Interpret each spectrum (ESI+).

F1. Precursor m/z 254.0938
254.0939 999 C13H17ClNO2+ (precursor)
195.0568 402 C11H12ClO+ loss of C2H5NO
236.0834 191 C13H15ClNO+ loss of H2O
177.0463 121 C11H10Cl+ loss of C2H7NO2
205.0412 81 C12H10ClO+ loss of CH7NO
151.0307 79 C9H8Cl+ loss of C4H9NO2
125.0151 69 C7H6Cl+ loss of C6H11NO2
152.0259 46 C8H7ClN+ loss of C5H10O2
223.0511 38 C12H12ClO2+ loss of CH5N
163.0307 28 C10H8Cl+ loss of C3H9NO2
179.0620 26 C11H12Cl+ loss of C2H5NO2
111.0440 25 C6H7O2+ loss of C7H10ClN
180.0572 24 C10H11ClN+ loss of C3H6O2
179.0257 18 C10H8ClO+ loss of C3H9NO
167.0620 14
218.0728 14
138.9944 13
181.0415 9
-> Ion C13H17ClNO2+, likely [M+H]+ of C13H16ClNO2; structure open. Likely class: Benzene and substituted derivatives. It comes off at 247 s.
Candidates for C13H16ClNO2 [M+H]+, with the chance of each: 0.38 Cyclohexanone, 2-(2-chlorophenyl)-6-hydroxy-2-(methylamino), CNC1(c2ccccc2Cl)CCCC(O)C1=O; 0.11 CNC1(c2ccccc2Cl)CCC(O)CC1=O; 0.06 4-Hydroxyketamine, CNC1(c2ccccc2Cl)CC(O)CCC1=O; 0.45 other

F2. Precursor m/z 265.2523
265.2521 999 C18H33O+ (precursor)
247.2415 151 C18H31+ loss of H2O
95.0854 64 C7H11+ loss of C11H22O
97.1011 60 C7H13+ loss of C11H20O
219.9202 56
135.1168 51 C10H15+ loss of C8H18O
109.1009 48 C8H13+ loss of C10H20O
149.1324 40 C11H17+ loss of C7H16O
111.1166 38 C8H15+ loss of C10H18O
121.1012 36 C9H13+ loss of C9H20O
206.1381 30
246.8792 30
207.1238 23
123.1162 22 C9H15+ loss of C9H18O
146.0340 22
111.0805 21 C7H11O+ loss of C11H22
163.1477 20 C12H19+ loss of C6H14O
237.9275 20
128.9535 18
137.1321 18 C10H17+ loss of C8H16O
151.1475 18 C11H19+ loss of C7H14O
166.9165 17
-> Ion formula C18H33O+; adduct and structure open. It comes off at 54 s.

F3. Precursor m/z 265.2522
265.2520 999 C18H33O+ (precursor)
247.2418 177 C18H31+ loss of H2O
95.0855 111 C7H11+ loss of C11H22O
97.1010 110 C7H13+ loss of C11H20O
109.1010 98 C8H13+ loss of C10H20O
135.1171 90 C10H15+ loss of C8H18O
219.9197 76
121.1009 66 C9H13+ loss of C9H20O
246.8773 62
198.9057 61
146.0347 57
207.1243 49
111.1170 49 C8H15+ loss of C10H18O
149.1329 49 C11H17+ loss of C7H16O
123.1169 45 C9H15+ loss of C9H18O
128.9527 44
163.1482 41 C12H19+ loss of C6H14O
206.1397 40
111.0802 38 C7H11O+ loss of C11H22
107.0857 37 C8H11+ loss of C10H22O
191.1802 33 C14H23+ loss of C4H10O
201.9096 32
-> Ion formula C18H33O+; adduct and structure open. It comes off at 118 s.

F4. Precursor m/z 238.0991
238.0989 999 C13H17ClNO+ (precursor)
207.0567 451 C12H12ClO+ loss of CH5N
220.0881 424 C13H15ClN+ loss of H2O
179.0617 239 C11H12Cl+ loss of C2H5NO
125.0150 179 C7H6Cl+ loss of C6H11NO
152.0259 44 C8H7ClN+ loss of C5H10O
189.0462 34 C12H10Cl+ loss of CH7NO
164.9572 23
163.0314 21 C10H8Cl+ loss of C3H9NO
167.1542 20
116.9677 18
139.1228 14
224.0182 10
117.9715 10
94.0515 9
114.9694 9
-> [M+H]+ of C13H16ClNO: Ketamine, CNC1(c2ccccc2Cl)CCCCC1=O, or an isomer much like it. Likely class: Benzene and substituted derivatives. It comes off at 123 s.
Candidates for C13H16ClNO [M+H]+, with the chance of each: 0.46 Ketamine, CNC1(c2ccccc2Cl)CCCCC1=O; 0.54 other

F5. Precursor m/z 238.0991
238.0988 999 C13H17ClNO+ (precursor)
220.0882 456 C13H15ClN+ loss of H2O
207.0567 439 C12H12ClO+ loss of CH5N
179.0619 255 C11H12Cl+ loss of C2H5NO
125.0151 223 C7H6Cl+ loss of C6H11NO
152.0259 46 C8H7ClN+ loss of C5H10O
167.1533 32
164.9571 30
189.0462 26 C12H10Cl+ loss of CH7NO
196.0375 20
116.9681 14
139.1230 14
196.1890 11
91.0105 11
131.9238 11
216.8339 11
145.1525 10
-> [M+H]+ of C13H16ClNO: Ketamine, CNC1(c2ccccc2Cl)CCCCC1=O, or an isomer much like it. Likely class: Benzene and substituted derivatives. It comes off at 58 s.
Candidates for C13H16ClNO [M+H]+, with the chance of each: 0.46 Ketamine, CNC1(c2ccccc2Cl)CCCCC1=O; 0.54 other

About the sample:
Organism: Mus musculus
Mass spectrometer: LTQ Orbitrap Velos
Study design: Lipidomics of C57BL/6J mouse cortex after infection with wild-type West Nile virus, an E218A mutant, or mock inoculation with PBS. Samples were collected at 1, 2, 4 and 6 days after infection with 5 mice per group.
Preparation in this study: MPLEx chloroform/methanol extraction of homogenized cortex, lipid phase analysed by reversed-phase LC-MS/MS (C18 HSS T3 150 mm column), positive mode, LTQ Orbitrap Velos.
Sample: treatment: wild-type West Nile virus; strain: C57BL/6J; time: 1 days; extract: MPLEx chloroform/methanol, lipid phase; material: brain cortex; method: LC-MS/MS lipidomics, positive mode, C18 150 mm
Data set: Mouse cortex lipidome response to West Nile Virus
